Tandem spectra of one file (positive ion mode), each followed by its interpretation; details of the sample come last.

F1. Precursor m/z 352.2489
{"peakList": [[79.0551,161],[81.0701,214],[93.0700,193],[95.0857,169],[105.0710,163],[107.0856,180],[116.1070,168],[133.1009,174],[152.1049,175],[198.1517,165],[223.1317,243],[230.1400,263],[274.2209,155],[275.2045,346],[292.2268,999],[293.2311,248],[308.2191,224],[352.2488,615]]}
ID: Composition C20H34NO4+; not identified further. Confidence 0.98. It comes off at 3.5 min.
Annotated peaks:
79.0551 C6H7+
81.0701 C6H9+
93.0700 C7H9+
95.0857 C7H11+
107.0856 C8H11+
116.1070 C6H14NO+
223.1317 C13H19O3+
230.1400 C11H20NO4+
292.2268 C18H30NO2+ (C2H4O2 lost)
352.2488 precursor

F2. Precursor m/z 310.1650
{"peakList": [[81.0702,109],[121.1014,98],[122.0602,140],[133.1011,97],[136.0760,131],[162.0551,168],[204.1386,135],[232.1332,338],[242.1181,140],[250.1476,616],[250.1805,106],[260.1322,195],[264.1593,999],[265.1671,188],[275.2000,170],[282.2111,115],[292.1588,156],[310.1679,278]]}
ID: Composition C16H24NO5+; not identified further. Confidence 1.00. It comes off at 3.3 min.
Annotated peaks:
81.0702 C6H9+
122.0602 C7H8NO+
136.0760 C8H10NO+
162.0551 C9H8NO2+
204.1386 C13H18NO+
232.1332 C14H18NO2+ (C2H6O3 lost)
242.1181 C15H16NO2+ (CH8O3 lost)
264.1593 C15H22NO3+ (CH2O2 lost)
265.1671 C15H23NO3+•
310.1679 precursor

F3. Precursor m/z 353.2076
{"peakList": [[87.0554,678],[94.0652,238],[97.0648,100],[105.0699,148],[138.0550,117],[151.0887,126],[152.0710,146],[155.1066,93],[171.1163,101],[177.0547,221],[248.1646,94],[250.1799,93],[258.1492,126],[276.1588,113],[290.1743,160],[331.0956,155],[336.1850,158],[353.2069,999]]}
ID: Best ion formula, uncertain: C18H29N2O5+. Another ion of the same compound would help confirm this. Confidence 0.63. It comes off at 3.2 min.
Annotated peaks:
87.0554 C3H7N2O+
94.0652 C6H8N+
97.0648 C6H9O+
105.0699 C8H9+
138.0550 C7H8NO2+
152.0710 C8H10NO2+
155.1066 C9H15O2+
171.1163 C13H15+
177.0547 C10H9O3+
248.1646 C15H22NO2+
250.1799 C15H24NO2+
258.1492 C16H20NO2+ (C2H9NO3 lost)
276.1588 C16H22NO3+ (C2H7NO2 lost)
290.1743 C17H24NO3+ (CH5NO2 lost)
353.2069 precursor

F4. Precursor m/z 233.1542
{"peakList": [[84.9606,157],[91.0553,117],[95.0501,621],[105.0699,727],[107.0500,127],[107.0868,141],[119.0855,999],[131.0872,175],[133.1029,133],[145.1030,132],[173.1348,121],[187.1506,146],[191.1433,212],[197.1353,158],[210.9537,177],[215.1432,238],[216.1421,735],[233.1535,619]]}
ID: Composition C15H21O2+; not identified further. Confidence 0.99. It comes off at 3.4 min.
Annotated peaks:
95.0501 C6H7O+
105.0699 C8H9+
107.0500 C7H7O+
119.0855 C9H11+
191.1433 C13H19O+ (C2H2O lost)
215.1432 C15H19O+ (H2O lost)
233.1535 precursor

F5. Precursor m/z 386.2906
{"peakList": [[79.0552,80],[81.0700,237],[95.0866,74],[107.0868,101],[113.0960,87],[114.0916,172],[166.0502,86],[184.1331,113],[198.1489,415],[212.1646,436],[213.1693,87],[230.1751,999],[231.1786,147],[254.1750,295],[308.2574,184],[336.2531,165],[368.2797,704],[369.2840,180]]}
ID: Best ion formula, uncertain: C21H40NO5+. Confidence 0.79. It comes off at 4.1 min.
Annotated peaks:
79.0552 C6H7+
81.0700 C6H9+
113.0960 C7H13O+
114.0916 C6H12NO+
166.0502 C8H8NO3+
184.1331 C10H18NO2+
198.1489 C11H20NO2+
212.1646 C12H22NO2+
230.1751 C12H24NO3+
254.1750 C14H24NO3+
308.2574 C19H34NO2+ (C2H6O3 lost)
336.2531 C20H34NO3+ (CH6O2 lost)
368.2797 C21H38NO4+ (H2O lost)

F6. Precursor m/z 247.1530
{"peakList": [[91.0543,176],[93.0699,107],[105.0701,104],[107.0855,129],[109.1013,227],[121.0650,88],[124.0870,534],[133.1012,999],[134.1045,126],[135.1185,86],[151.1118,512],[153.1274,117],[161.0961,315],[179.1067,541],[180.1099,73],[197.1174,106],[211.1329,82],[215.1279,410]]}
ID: C12H23O5+; most likely C12H22O5 as [M+H]+. No structure assigned. Confidence 0.99. It comes off at 3.4 min.
Annotated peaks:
91.0543 C7H7+
93.0699 C7H9+
105.0701 C8H9+
107.0855 C8H11+
109.1013 C8H13+
121.0650 C8H9O+
151.1118 C10H15O+ (C2H8O4 lost)
153.1274 C10H17O+ (C2H6O4 lost)
161.0961 C11H13O+ (CH10O4 lost)
179.1067 C11H15O2+ (CH8O3 lost)
197.1174 C11H17O3+ (CH6O2 lost)
211.1329 C12H19O3+ (2 H2O lost)
215.1279 C11H19O4+ (CH4O lost)
Structure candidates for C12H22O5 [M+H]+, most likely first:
COC(=O)CC(O)CCCCCCCC(=O)O (in silico): 0.06
3-hydroxydodecanedioic acid, O=C(O)CCCCCCCCC(O)CC(=O)O: 0.05
not listed: 0.89

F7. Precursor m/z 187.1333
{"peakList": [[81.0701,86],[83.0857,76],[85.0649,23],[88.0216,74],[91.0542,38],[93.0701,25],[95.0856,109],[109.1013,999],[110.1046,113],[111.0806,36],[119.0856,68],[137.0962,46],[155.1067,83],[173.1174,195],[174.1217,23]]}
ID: C10H19O3+; most likely C10H18O3 as [M+H]+. No structure assigned. Class: Fatty Acyls. Confidence 0.97. It comes off at 4.2 min.
Annotated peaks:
81.0701 C6H9+
83.0857 C6H11+
95.0856 C7H11+ (C3H8O3 lost)
109.1013 C8H13+ (C2H6O3 lost)
119.0856 C9H11+ (CH8O3 lost)
137.0962 C9H13O+ (CH6O2 lost)
155.1067 C9H15O2+ (CH4O lost)
173.1174 C9H17O3+ (CH2 lost)
Structure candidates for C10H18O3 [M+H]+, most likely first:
Methyl 9-oxononanoate, COC(=O)CCCCCCCC=O: 0.29
not listed: 0.71

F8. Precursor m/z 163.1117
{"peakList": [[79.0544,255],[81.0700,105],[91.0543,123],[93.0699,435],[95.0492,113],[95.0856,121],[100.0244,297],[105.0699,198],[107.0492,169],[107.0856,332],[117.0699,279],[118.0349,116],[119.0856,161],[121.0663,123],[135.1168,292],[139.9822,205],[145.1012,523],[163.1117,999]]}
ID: Composition C11H15O+; not identified further. Confidence 0.98. It comes off at 4.3 min.
Annotated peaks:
79.0544 C6H7+ (C5H8O lost)
81.0700 C6H9+ (C5H6O lost)
91.0543 C7H7+ (C4H8O lost)
93.0699 C7H9+ (C4H6O lost)
95.0492 C6H7O+ (C5H8 lost)
95.0856 C7H11+ (C4H4O lost)
105.0699 C8H9+ (C3H6O lost)
107.0492 C7H7O+ (C4H8 lost)
107.0856 C8H11+ (C3H4O lost)
117.0699 C9H9+ (C2H6O lost)
119.0856 C9H11+ (C2H4O lost)
135.1168 C10H15+ (CO lost)
145.1012 C11H13+ (H2O lost)
163.1117 precursor

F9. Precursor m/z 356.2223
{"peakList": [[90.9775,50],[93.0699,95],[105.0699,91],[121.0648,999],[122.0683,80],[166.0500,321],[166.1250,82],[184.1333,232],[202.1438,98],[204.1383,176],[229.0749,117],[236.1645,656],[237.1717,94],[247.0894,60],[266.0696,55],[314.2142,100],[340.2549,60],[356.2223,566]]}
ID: Composition C22H30NO3+; not identified further. Confidence 0.93. It comes off at 3.3 min.
Annotated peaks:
93.0699 C7H9+
105.0699 C8H9+
121.0648 C8H9O+
166.0500 C8H8NO3+
184.1333 C10H18NO2+
202.1438 C10H20NO3+
204.1383 C13H18NO+
236.1645 C14H22NO2+
356.2223 precursor

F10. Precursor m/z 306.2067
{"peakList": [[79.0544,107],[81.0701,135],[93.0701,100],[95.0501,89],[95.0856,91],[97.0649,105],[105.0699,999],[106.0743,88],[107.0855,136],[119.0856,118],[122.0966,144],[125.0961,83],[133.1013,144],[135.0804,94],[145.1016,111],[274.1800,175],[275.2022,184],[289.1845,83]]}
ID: C18H28NO3+; most likely C18H27NO3 as [M+H]+. No structure assigned. Confidence 0.99. It comes off at 4.6 min.
Annotated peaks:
79.0544 C6H7+
81.0701 C6H9+
93.0701 C7H9+
95.0501 C6H7O+
95.0856 C7H11+
97.0649 C6H9O+
105.0699 C8H9+
107.0855 C8H11+
119.0856 C9H11+
122.0966 C8H12N+
125.0961 C8H13O+
135.0804 C9H11O+
145.1016 C11H13+
274.1800 C17H24NO2+ (CH4O lost)
Structure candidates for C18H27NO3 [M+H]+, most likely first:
10-oxo-10-(2-phenylethylamino)decanoic acid, O=C(O)CCCCCCCCC(=O)NCCc1ccccc1 (in silico): 0.13
not listed: 0.87

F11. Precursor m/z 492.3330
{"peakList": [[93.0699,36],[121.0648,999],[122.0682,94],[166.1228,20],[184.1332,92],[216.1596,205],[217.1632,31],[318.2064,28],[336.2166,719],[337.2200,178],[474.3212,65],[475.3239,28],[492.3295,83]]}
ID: Unknown. It comes off at 4.2 min.

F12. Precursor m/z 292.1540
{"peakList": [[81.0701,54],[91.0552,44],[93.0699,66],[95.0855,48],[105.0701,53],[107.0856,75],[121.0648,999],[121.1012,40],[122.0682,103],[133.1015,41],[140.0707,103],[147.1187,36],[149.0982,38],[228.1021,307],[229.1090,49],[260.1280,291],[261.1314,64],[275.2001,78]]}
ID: C16H22NO4+; most likely C16H21NO4 as [M+H]+. No structure assigned. Confidence 0.97. It comes off at 3.2 min.
Annotated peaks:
81.0701 C6H9+
91.0552 C7H7+
93.0699 C7H9+
95.0855 C7H11+
105.0701 C8H9+
107.0856 C8H11+
121.0648 C8H9O+
140.0707 C7H10NO2+
228.1021 C14H14NO2+ (C2H8O2 lost)
260.1280 C15H18NO3+ (CH4O lost)

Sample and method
Sample origin: Zea mays with Bacillus subtilis
MS platform: Q-Exactive
Preparation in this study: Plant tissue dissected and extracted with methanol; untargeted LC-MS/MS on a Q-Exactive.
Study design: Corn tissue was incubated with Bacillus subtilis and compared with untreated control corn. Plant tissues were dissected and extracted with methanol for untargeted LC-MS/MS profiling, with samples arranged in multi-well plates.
Extract: methanol
Treatment: Bacillus subtilis inoculation
Material: corn plant tissue
Dataset: Corn-Bacillus Interaction V
Accession: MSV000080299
